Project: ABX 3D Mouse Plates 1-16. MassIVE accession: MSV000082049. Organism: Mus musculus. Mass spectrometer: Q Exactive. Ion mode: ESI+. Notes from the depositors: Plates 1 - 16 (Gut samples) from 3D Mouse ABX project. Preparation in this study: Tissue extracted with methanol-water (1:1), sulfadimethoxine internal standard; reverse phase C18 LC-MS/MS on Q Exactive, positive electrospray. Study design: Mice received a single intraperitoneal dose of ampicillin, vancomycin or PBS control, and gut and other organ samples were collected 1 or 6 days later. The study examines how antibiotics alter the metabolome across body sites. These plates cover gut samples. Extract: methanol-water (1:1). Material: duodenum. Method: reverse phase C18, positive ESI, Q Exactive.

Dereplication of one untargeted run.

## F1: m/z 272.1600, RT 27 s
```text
1) 60.0448[265]
2) 60.0561[622]
3) 70.0655[9999] C4H8N+
4) 72.0811[1173] C4H10N+
5) 84.0444[419] C4H6NO+
6) 84.0809[1340] C5H10N+
7) 86.0966[2422] C5H12N+
8) 110.0714[608] C5H8N3+
9) 112.0869[601] C5H10N3+
10) 115.0866[424] C5H11N2O+
11) 116.0705[707] C5H10NO2+
12) 127.0867[1482] C6H11N2O+
13) 129.1024[562] C6H13N2O+
14) 130.0500[580] C5H8NO3+
15) 140.0819[323]
16) 143.1176[419] C7H15N2O+
17) 152.0708[1294] C8H10NO2+
18) 153.0744[319]
19) 155.0818[1312] C7H11N2O2+
20) 158.0931[588] C6H12N3O2+
21) 169.1337[709] C9H17N2O+
22) 175.1192[4360]
23) 176.0948[413]
24) 187.0717[381]
25) 201.1236[609] C9H17N2O3+ loss of C3H5NO
26) 215.1395[886] C10H19N2O3+ loss of C2H3NO
27) 254.1611[334]
28) 255.1441[487]
```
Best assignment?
Ion C12H22N3O4+, likely [M+H]+ of C12H21N3O4; structure open. Class: Polypeptides.

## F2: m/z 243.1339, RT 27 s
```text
1) 56.0501[265]
2) 69.0703[395]
3) 70.0655[1780] C4H8N+
4) 72.0811[329]
5) 83.0606[5756] C4H7N2+
6) 84.0446[4902] C4H6NO+
7) 84.0809[1598] C5H10N+
8) 86.0966[9999] C5H12N+
9) 87.0999[273]
10) 98.0600[271]
11) 102.0551[469] C4H8NO2+
12) 110.0713[468]
13) 129.0659[1680] C5H9N2O2+
14) 129.1023[1178] C6H13N2O+
15) 130.0864[230]
16) 132.1020[2942] C6H14NO2+
17) 141.0663[259]
18) 147.1129[292]
19) 156.0772[318]
20) 196.1445[1597]
21) 197.1288[3825] C10H17N2O2+ loss of CH2O2
22) 215.1394[208]
23) 243.1332[394] precursor
```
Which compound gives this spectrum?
Composition C11H19N2O4+; not identified further. Class: Carboxylic acids and derivatives.

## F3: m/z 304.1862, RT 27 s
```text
1) 60.0560[798]
2) 70.0655[9999] C4H8N+
3) 71.0689[804]
4) 72.0811[4631] C4H10N+
5) 74.0604[2169] C3H8NO+
6) 84.0446[1094] C4H6NO+
7) 84.0809[3271] C5H10N+
8) 86.0966[9472] C5H12N+
9) 110.0714[9457] C5H8N3+
10) 111.0750[803]
11) 116.0705[898] C5H10NO2+
12) 120.0810[1148] C8H10N+
13) 126.0915[714] C7H12NO+
14) 127.0868[1858] C6H11N2O+
15) 129.1025[2347] C6H13N2O+
16) 130.0862[1218] C6H12NO2+
17) 142.1227[815] C8H16NO+
18) 143.1181[675] C7H15N2O+
19) 147.1127[625] C6H15N2O2+
20) 155.0818[1230] C7H11N2O2+
21) 156.0770[1351] C6H10N3O2+
22) 157.1340[1361] C8H17N2O+
23) 173.0921[632] C7H13N2O3+
24) 175.1197[2381]
25) 187.0718[624] C7H11N2O4+
26) 187.1443[2927] C9H19N2O2+
27) 191.1029[2019] C7H15N2O4+
28) 215.1396[1271] C10H19N2O3+ loss of C3H7NO2
```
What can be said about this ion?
Ion C13H26N3O5+, likely [M+H]+ of C13H25N3O5; structure open. Class: Polypeptides.

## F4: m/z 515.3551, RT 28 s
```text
1) 70.0655[5512] C4H8N+
2) 72.0811[9999] C4H10N+
3) 84.0809[3635] C5H10N+
4) 86.0969[1333] C5H12N+
5) 102.0554[334]
6) 104.1076[1042] C5H14NO+
7) 110.0714[532] C5H8N3+
8) 116.0713[473] C5H10NO2+
9) 129.1023[5410] C6H13N2O+
10) 130.0864[2942] C6H12NO2+
11) 143.1180[5585] C7H15N2O+
12) 147.0769[325]
13) 147.1129[4875] C6H15N2O2+
14) 171.1129[8969] C8H15N2O2+
15) 171.1495[1881] C9H19N2O+
16) 172.1169[388]
17) 175.1198[408] C6H15N4O2+
18) 183.1494[387]
19) 199.1445[536] C10H19N2O2+
20) 225.1608[1232] C12H21N2O2+
21) 226.1201[308]
22) 228.1705[317]
23) 246.1816[3144] C11H24N3O3+
24) 258.1115[377]
25) 270.1808[4772] C13H24N3O3+
26) 272.1720[399]
27) 345.2524[1107] C21H33N2O2+
28) 515.3591[4858] precursor
```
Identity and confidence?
Ion C24H47N6O6+, likely [M+H]+ of C24H46N6O6; structure open. Class: Polypeptides.
Ranked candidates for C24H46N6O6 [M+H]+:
  CC(N)C(=O)NC(C(=O)NC(C(=O)NC(C(=O)NC(CCCCN)C(=O)O)C(C)C)C(C)C)C(C)C (in silico), p=0.18
  none of these, p=0.82

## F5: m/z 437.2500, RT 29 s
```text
1) 56.0500[360]
2) 70.0655[7753] C4H8N+
3) 72.0811[1140] C4H10N+
4) 84.0446[1378] C4H6NO+
5) 84.0810[2724] C5H10N+
6) 86.0965[4067] C5H12N+
7) 97.0286[359]
8) 101.0712[409] C4H9N2O+
9) 102.0550[1273] C4H8NO2+
10) 110.0714[5336] C5H8N3+
11) 115.0868[942] C5H11N2O+
12) 116.0706[798] C5H10NO2+
13) 120.0803[484] C8H10N+
14) 129.1023[3108] C6H13N2O+
15) 156.0770[9999] C6H10N3O2+
16) 157.1334[1669] C8H17N2O+
17) 166.0611[956] C7H8N3O2+
18) 169.0973[352]
19) 173.1283[334]
20) 175.1196[389]
21) 191.1300[343]
22) 235.0958[447] C13H15O4+
23) 235.1193[9540] C11H15N4O2+
24) 236.1226[345]
25) 253.1296[9589] C11H17N4O3+
26) 254.1331[442]
27) 339.1662[330]
28) 437.2529[1203] precursor
```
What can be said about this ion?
Ion C20H33N6O5+, likely [M+H]+ of C20H32N6O5; structure open. Class: Polypeptides.
Ranked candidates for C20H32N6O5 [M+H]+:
  CCC(C)C(NC(=O)C(C)N)C(=O)N1CCCC1C(=O)NC(Cc1cnc[nH]1)C(=O)O (in silico), p=0.08
  CC(C)CC(NC(=O)C(C)N)C(=O)N1CCCC1C(=O)NC(Cc1cnc[nH]1)C(=O)O (in silico), p=0.07
  none of these, p=0.85

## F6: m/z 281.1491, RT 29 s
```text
1) 55.0547[284]
2) 70.0655[638] C4H8N+
3) 72.0811[5644] C4H10N+
4) 84.0809[519] C5H10N+
5) 86.0966[673] C5H12N+
6) 91.0544[385]
7) 104.1070[1047] C5H14NO+
8) 110.0714[241]
9) 116.0708[200]
10) 119.0493[518] C8H7O+
11) 120.0809[4790] C8H10N+
12) 121.0650[287]
13) 121.0843[293]
14) 129.1024[406] C6H13N2O+
15) 136.0759[9999] C8H10NO+
16) 137.0798[307]
17) 165.0546[398]
18) 169.0587[272]
19) 182.0814[715] C9H12NO3+ loss of C5H9NO
20) 221.0190[1345]
21) 235.1440[609] C13H19N2O2+ loss of CH2O2
22) 281.1495[1648] precursor
```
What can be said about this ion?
Ion C14H21N2O4+, likely [M+H]+ of C14H20N2O4; structure open. Class: Carboxylic acids and derivatives.
Ranked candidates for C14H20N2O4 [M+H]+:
  Val-Tyr, CC(C)C(N)C(=O)NC(Cc1ccc(O)cc1)C(=O)O, p=0.17
  Tyrosyl-Valine, CC(C)C(NC(=O)C(N)Cc1ccc(O)cc1)C(=O)O, p=0.04
  none of these, p=0.79

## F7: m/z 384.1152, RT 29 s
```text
1) 110.0714[201]
2) 136.0619[875] C5H6N5+ protonated adenine
3) 162.0775[1025] C7H8N5+
4) 188.0567[555] C8H6N5O+
5) 192.0517[564] C7H6N5O2+
6) 206.0675[618] C8H8N5O2+
7) 234.0623[1048] C9H8N5O3+
8) 252.0728[9999] C9H10N5O4+ (*n1cnc2c(NC(CC(=O)O)C(=O)O)ncnc21)
9) 253.0755[429]
10) 384.1153[1204] precursor
```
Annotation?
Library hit: S-N6-succinyladenosine; C14H17N5O8; [M+H]+; O=C(O)CC(Nc1ncnc2c1ncn2C1OC(CO)C(O)C1O)C(=O)O. (Nucleosides, nucleotides, and analogues > Purine nucleosides)

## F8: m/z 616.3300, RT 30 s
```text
1) 54.9546[271]
2) 60.0450[544] C2H6NO+
3) 60.9946[238]
4) 70.0655[9999] C4H8N+
5) 72.0811[1908] C4H10N+
6) 80.0636[281]
7) 84.0443[409] C4H6NO+
8) 84.0811[2834] C5H10N+
9) 86.0965[789] C5H12N+
10) 101.0714[429] C4H9N2O+
11) 110.0715[396]
12) 112.0397[449] C5H6NO2+
13) 127.0862[503] C6H11N2O+
14) 129.1023[4631] C6H13N2O+
15) 130.0503[687] C5H8NO3+
16) 130.0864[2057] C6H12NO2+
17) 135.0455[292]
18) 147.1131[3181] C6H15N2O2+
19) 169.0609[1573] C7H9N2O3+
20) 169.1337[4711] C9H17N2O+
21) 197.1278[652] C10H17N2O2+
22) 226.1192[366]
23) 246.1082[422] C9H16N3O5+
24) 246.1801[373]
25) 256.0934[1445]
26) 343.2346[1667] C16H31N4O4+
27) 371.1562[385]
28) 616.3276[2175] precursor
```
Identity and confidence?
Ion C26H46N7O10+, likely [M+H]+ of C26H45N7O10; structure open. Class: Polypeptides.
Ranked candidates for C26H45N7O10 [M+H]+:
  CC(=O)NC(CO)C(=O)NCC(=O)NC(CO)C(=O)N1CCCC1C(=O)NC(C(=O)NC(CCCCN)C(=O)O)C(C)C (in silico), p=0.20
  none of these, p=0.80

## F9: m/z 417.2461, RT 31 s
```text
1) 60.0448[281]
2) 60.0561[613]
3) 69.0702[319]
4) 70.0655[2312] C4H8N+
5) 72.0811[1094] C4H10N+
6) 84.0445[263]
7) 84.0809[884] C5H10N+
8) 86.0965[9999] C5H12N+
9) 87.0997[254]
10) 102.0549[265]
11) 110.0714[538] C5H8N3+
12) 112.0870[618] C5H10N3+
13) 115.0867[596] C5H11N2O+
14) 116.0707[974] C5H10NO2+
15) 129.1023[1456] C6H13N2O+
16) 130.0864[271]
17) 130.0975[363]
18) 147.1127[399]
19) 156.1133[1131] C7H14N3O+
20) 158.0927[1424] C6H12N3O2+
21) 173.1286[407] C8H17N2O2+
22) 175.1191[3698] C6H15N4O2+
23) 197.1286[501] C10H17N2O2+
24) 225.1235[750] C11H17N2O3+
25) 271.1765[1153] C12H23N4O3+
26) 288.2021[277]
27) 399.2350[438] C17H31N6O5+ loss of H2O
28) 417.2453[7406] precursor
```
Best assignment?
Ion C17H33N6O6+, likely [M+H]+ of C17H32N6O6; structure open. Class: Polypeptides.

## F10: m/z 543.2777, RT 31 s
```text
1) 70.0655[9999] C4H8N+
2) 72.0811[2929] C4H10N+
3) 84.0810[623] C5H10N+
4) 86.0965[1119] C5H12N+
5) 110.0711[515] C5H8N3+
6) 115.0866[524] C5H11N2O+
7) 129.1023[1338] C6H13N2O+
8) 133.0605[1091] C4H9N2O3+
9) 136.0760[559] C8H10NO+
10) 140.0817[222]
11) 169.1337[8041] C9H17N2O+
12) 170.1370[225]
13) 185.0926[401] C8H13N2O3+
14) 187.1080[467] C8H15N2O3+
15) 197.1286[4536] C10H17N2O2+
16) 213.0868[494] C9H13N2O4+
17) 215.1039[735]
18) 223.1087[740] C11H15N2O3+
19) 232.1299[756] C9H18N3O4+
20) 244.1665[207]
21) 255.1456[626] C11H19N4O3+
22) 312.1558[1731] C14H22N3O5+
23) 329.1820[4089]
24) 383.2274[500]
25) 411.2224[483]
```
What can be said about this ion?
Ion C23H39N6O9+, likely [M+H]+ of C23H38N6O9; structure open. Class: Polypeptides.
Ranked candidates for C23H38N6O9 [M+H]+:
  CC(C)C(N)C(=O)NC(CC(=O)O)C(=O)N1CCCC1C(=O)NC(C(=O)NC(CC(N)=O)C(=O)O)C(C)C (in silico), p=0.15
  none of these, p=0.85

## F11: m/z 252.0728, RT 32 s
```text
1) 56.0500[156]
2) 70.0655[1479]
3) 72.0811[729]
4) 74.0603[918]
5) 84.0444[168]
6) 84.0809[1460]
7) 86.0966[1867]
8) 88.0392[208]
9) 104.0527[195]
10) 104.1070[146]
11) 110.0713[2442] C5H8N3+
12) 120.0809[1539]
13) 129.1022[1094]
14) 130.0864[162]
15) 136.0620[3654] C5H6N5+
16) 136.0754[1141]
17) 148.0618[515] C6H6N5+
18) 150.0583[237]
19) 156.0771[951] C6H10N3O2+ loss of C3N2O2
20) 162.0776[6542] C7H8N5+ loss of C2H2O4
21) 172.9520[163]
22) 188.0569[1775] C8H6N5O+ loss of CH2O2 + H2O
23) 192.0516[3215] C7H6N5O2+ loss of C2H4O2
24) 206.0674[2123] C8H8N5O2+ loss of CH2O2
25) 234.0625[1705] C9H8N5O3+ loss of H2O
26) 235.1196[697]
27) 252.0728[9999] precursor
```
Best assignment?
Composition C9H10N5O4+; not identified further. Class: Carboxylic acids and derivatives.

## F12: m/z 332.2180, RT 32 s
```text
1) 60.0448[385]
2) 70.0655[1437] C4H8N+
3) 72.0811[2575] C4H10N+
4) 84.0445[699] C4H6NO+
5) 84.0809[2378] C5H10N+
6) 86.0966[9999] C5H12N+
7) 90.0551[383]
8) 102.0550[620] C4H8NO2+
9) 110.0714[467] C5H8N3+
10) 120.0808[305]
11) 129.1023[2583] C6H13N2O+
12) 130.0501[573] C5H8NO3+
13) 130.0651[681] C9H8N+
14) 130.0863[345]
15) 132.1022[469] C6H14NO2+
16) 143.1178[385]
17) 147.0762[680] C5H11N2O3+
18) 147.1129[564] C6H15N2O2+
19) 157.1337[671] C8H17N2O+
20) 159.0919[1008] C10H11N2+
21) 170.0599[680] C11H8NO+
22) 185.1650[3286] C10H21N2O+
23) 189.1237[333]
24) 197.1287[328]
25) 201.0870[970] C8H13N2O4+
26) 213.1604[860] C11H21N2O2+
27) 215.1392[1330] C10H19N2O3+
28) 243.1350[493] C11H19N2O4+ loss of C4H11NO
```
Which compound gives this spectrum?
Ion C15H30N3O5+, likely [M+H]+ of C15H29N3O5; structure open.

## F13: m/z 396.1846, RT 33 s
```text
1) 56.0499[384] C3H6N+
2) 60.0447[624] C2H6NO+
3) 70.0655[5839] C4H8N+
4) 71.0689[393]
5) 72.0811[2524] C4H10N+
6) 74.0602[1549] C3H8NO+
7) 84.0446[1826] C4H6NO+
8) 84.0809[3752] C5H10N+
9) 86.0966[3459] C5H12N+
10) 88.0395[641] C3H6NO2+
11) 102.0550[690] C4H8NO2+
12) 110.0715[2434] C5H8N3+
13) 116.0710[344] C5H10NO2+
14) 120.0808[3903] C8H10N+
15) 129.1022[5097] C6H13N2O+
16) 136.0621[276] C5H6N5+
17) 136.0760[1041] C8H10NO+
18) 155.0430[1518] C4H8N2NaO3+
19) 156.0765[478] C6H10N3O2+
20) 179.8697[281]
21) 186.1242[354] C8H16N3O2+
22) 226.0803[3772] C7H13N3NaO4+
23) 226.1555[395] C11H20N3O2+
24) 283.1019[561] C9H16N4NaO5+
25) 325.1481[1191] C12H22N4NaO5+ loss of C3H5NO
26) 351.1629[461] C14H24N4NaO5+ loss of CH3NO
27) 379.1575[332] C15H24N4NaO6+ loss of NH3
28) 396.1862[9999] precursor
```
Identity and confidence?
Ion C15H27N5NaO6+, likely [M+Na]+ of C15H27N5O6; structure open. This ion alone may not settle the call.

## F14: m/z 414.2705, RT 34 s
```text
1) 70.0655[9999] C4H8N+
2) 72.0811[2693] C4H10N+
3) 84.0445[992] C4H6NO+
4) 84.0810[5517] C5H10N+
5) 86.0966[2431] C5H12N+
6) 101.0710[456] C4H9N2O+
7) 102.0552[416] C4H8NO2+
8) 110.0712[2934] C5H8N3+
9) 115.0865[462] C5H11N2O+
10) 116.0707[599] C5H10NO2+
11) 126.0917[564] C7H12NO+
12) 127.0867[1199] C6H11N2O+
13) 129.1023[7070] C6H13N2O+
14) 136.0761[618] C8H10NO+
15) 141.1019[405] C7H13N2O+
16) 143.1185[423] C7H15N2O+
17) 155.0818[1506] C7H11N2O2+
18) 169.0975[984] C8H13N2O2+
19) 173.0923[452] C7H13N2O3+
20) 187.1081[2859] C8H15N2O3+
21) 201.1239[354]
22) 217.1194[403] C9H17N2O4+
23) 223.1077[351]
24) 228.1350[363]
25) 229.1553[1233] C11H21N2O3+
26) 244.1286[386]
27) 244.1658[526] C11H22N3O3+
28) 414.2748[2178] precursor
```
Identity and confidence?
Ion C19H36N5O5+, likely [M+H]+ of C19H35N5O5; structure open. Class: Polypeptides.
Ranked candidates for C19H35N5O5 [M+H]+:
  CC(C)CC(N)C(=O)NCC(=O)N1CCCC1C(=O)NC(CCCCN)C(=O)O (in silico), p=0.13
  CCC(C)C(N)C(=O)NCC(=O)N1CCCC1C(=O)NC(CCCCN)C(=O)O (in silico), p=0.06
  none of these, p=0.81

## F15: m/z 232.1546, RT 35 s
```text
1) 60.0813[940] C3H10N+
2) 69.0702[294]
3) 70.0655[312]
4) 72.0812[255]
5) 74.0604[1276] C3H8NO+
6) 85.0286[9999] C4H5O2+
7) 86.0966[5117] C5H12N+
8) 87.0999[414]
9) 132.1022[337]
10) 144.1023[203]
11) 173.0810[1444] C8H13O4+ loss of C3H9N
12) 232.1550[2502] precursor
```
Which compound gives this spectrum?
CAR 4:0, C11H21NO4, [M+H]+; acylcarnitine by its class-specific fragments.

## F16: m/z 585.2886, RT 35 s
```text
1) 57.9766[317]
2) 70.0655[9999] C4H8N+
3) 72.0813[437] C4H10N+
4) 84.0809[890] C5H10N+
5) 86.0966[946] C5H12N+
6) 110.0714[839] C5H8N3+
7) 127.0867[9926] C6H11N2O+
8) 128.0901[461]
9) 129.1023[764] C6H13N2O+
10) 140.0673[371]
11) 155.0817[9184] C7H11N2O2+
12) 169.1339[1683] C9H17N2O+
13) 197.1290[610] C10H17N2O2+
14) 252.1346[2915] C12H18N3O3+
15) 323.2079[1959]
16) 345.7826[414]
17) 351.2020[763]
18) 403.8902[403]
19) 554.2707[475]
```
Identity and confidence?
Ion C25H41N6O10+, likely [M+H]+ of C25H40N6O10; structure open. Class: Polypeptides.
Ranked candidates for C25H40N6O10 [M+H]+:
  CC(C)C(NC(=O)C1CCCN1C(=O)C1CCCN1C(=O)CN)C(=O)NC(CO)C(=O)NC(CCC(=O)O)C(=O)O (in silico), p=0.21
  none of these, p=0.79

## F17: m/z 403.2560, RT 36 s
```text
1) 70.0655[4838] C4H8N+
2) 72.0812[6337] C4H10N+
3) 74.0604[1522] C3H8NO+
4) 84.0447[1351] C4H6NO+
5) 84.0810[6025] C5H10N+
6) 86.0966[9999] C5H12N+
7) 87.0553[415] C3H7N2O+
8) 90.0549[392]
9) 101.0711[1345] C4H9N2O+
10) 110.0715[627] C5H8N3+
11) 112.0869[451] C5H10N3+
12) 116.0706[1566] C5H10NO2+
13) 129.1024[6772] C6H13N2O+
14) 130.0864[1739] C6H12NO2+
15) 147.1131[1942] C6H15N2O2+
16) 157.1338[1009] C8H17N2O+
17) 171.1496[1196] C9H19N2O+
18) 173.0919[577] C7H13N2O3+
19) 175.1196[1915] C6H15N4O2+
20) 185.1655[1119] C10H21N2O+
21) 187.1079[1073] C8H15N2O3+
22) 199.1445[1196] C10H19N2O2+
23) 200.1030[1305] C8H14N3O3+
24) 201.0870[1343] C8H13N2O4+
25) 205.1187[402] C8H17N2O4+
26) 215.1396[424] C10H19N2O3+
27) 260.1990[426]
28) 403.2570[1532] precursor
```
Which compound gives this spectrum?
Ion C18H35N4O6+, likely [M+H]+ of C18H34N4O6; structure open.

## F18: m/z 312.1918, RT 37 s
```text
1) 56.0500[470] C3H6N+
2) 70.0655[9999] C4H8N+
3) 71.0688[361]
4) 72.0812[1576] C4H10N+
5) 84.0445[1069] C4H6NO+
6) 84.0812[1390] C5H10N+
7) 86.0966[1348] C5H12N+
8) 98.0604[245]
9) 104.0531[1268]
10) 110.0715[957] C5H8N3+
11) 116.0708[2479] C5H10NO2+
12) 119.0496[304]
13) 120.0808[1068] C8H10N+
14) 129.1025[1232] C6H13N2O+
15) 136.0760[4846] C8H10NO+
16) 137.0792[282]
17) 147.0440[253]
18) 154.0977[298]
19) 165.0551[723] C9H9O3+
20) 169.1338[6059] C9H17N2O+
21) 182.0814[740] C9H12NO3+
22) 197.1289[3010] C10H17N2O2+
23) 199.0688[2737]
24) 213.1236[287]
25) 214.1264[329]
26) 215.1405[875]
```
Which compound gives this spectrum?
Ion C15H26N3O4+, likely [M+H]+ of C15H25N3O4; structure open.
Ranked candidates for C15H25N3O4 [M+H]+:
  Pro-Val-Pro, CC(C)C(NC(=O)C1CCCN1)C(=O)N1CCCC1C(=O)O, p=0.30
  Val-pro-pro, CC(C)C(N)C(=O)N1CCCC1C(=O)N1CCCC1C(=O)O, p=0.12
  none of these, p=0.58

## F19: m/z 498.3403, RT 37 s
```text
1) 53.9202[276]
2) 61.9485[273]
3) 70.0655[9999] C4H8N+
4) 72.0810[1634] C4H10N+
5) 84.0444[312]
6) 84.0808[795] C5H10N+
7) 86.0965[4711] C5H12N+
8) 102.0554[401] C4H8NO2+
9) 110.0713[1838] C5H8N3+
10) 112.0872[788] C5H10N3+
11) 115.0866[1461] C5H11N2O+
12) 129.1023[1316] C6H13N2O+
13) 136.0759[567] C8H10NO+
14) 140.0819[1747] C6H10N3O+
15) 141.1015[309]
16) 157.1093[393]
17) 158.0931[1341] C6H12N3O2+
18) 163.0571[329]
19) 169.0977[400]
20) 175.1195[2910] C6H15N4O2+
21) 199.1815[1655] C11H23N2O+
22) 211.2681[380]
23) 226.1294[386]
24) 255.1456[3296] C11H19N4O3+
25) 272.1712[2502] C11H22N5O3+
26) 323.2471[327]
27) 385.9932[431]
28) 498.3398[8749] precursor
```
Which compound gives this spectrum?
Ion C23H44N7O5+, likely [M+H]+ of C23H43N7O5; structure open. Class: Polypeptides.
Ranked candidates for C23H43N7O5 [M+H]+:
  CCC(C)C(N)C(=O)NC(C(=O)N1CCCC1C(=O)NC(CCCNC(=N)N)C(=O)O)C(C)CC (in silico), p=0.06
  CCC(C)C(NC(=O)C(N)CC(C)C)C(=O)N1CCCC1C(=O)NC(CCCNC(=N)N)C(=O)O (in silico), p=0.04
  CCC(C)C(N)C(=O)NC(CC(C)C)C(=O)N1CCCC1C(=O)NC(CCCNC(=N)N)C(=O)O (in silico), p=0.04
  none of these, p=0.86

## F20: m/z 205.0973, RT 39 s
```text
1) 72.0812[260]
2) 74.0239[234] C2H4NO2+
3) 84.0446[216]
4) 84.0810[411]
5) 85.0285[817]
6) 102.0373[457]
7) 118.0652[1198] C8H8N+ loss of C3H5NO2
8) 120.0809[3239]
9) 132.0808[1013] C9H10N+ loss of C2H3NO2
10) 144.0808[1561] C10H10N+ loss of CH3NO2
11) 146.0602[9140] C9H8NO+ loss of C2H5NO
12) 147.0640[369]
13) 159.0919[1071] C10H11N2+ loss of CH2O2
14) 170.0603[539] C11H8NO+ loss of H2O + NH3
15) 177.1026[320]
16) 188.0708[9999] C11H10NO2+ loss of NH3
17) 189.0739[519]
18) 205.0972[236] precursor
```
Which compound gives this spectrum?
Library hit: Tryptophan; C11H12N2O2; [M+H]+; NC(Cc1c[nH]c2ccccc12)C(=O)O. Alternative with the same formula: O=C(O)CNCc1c[nH]c2ccccc12. Compound class: Indoles and derivatives.
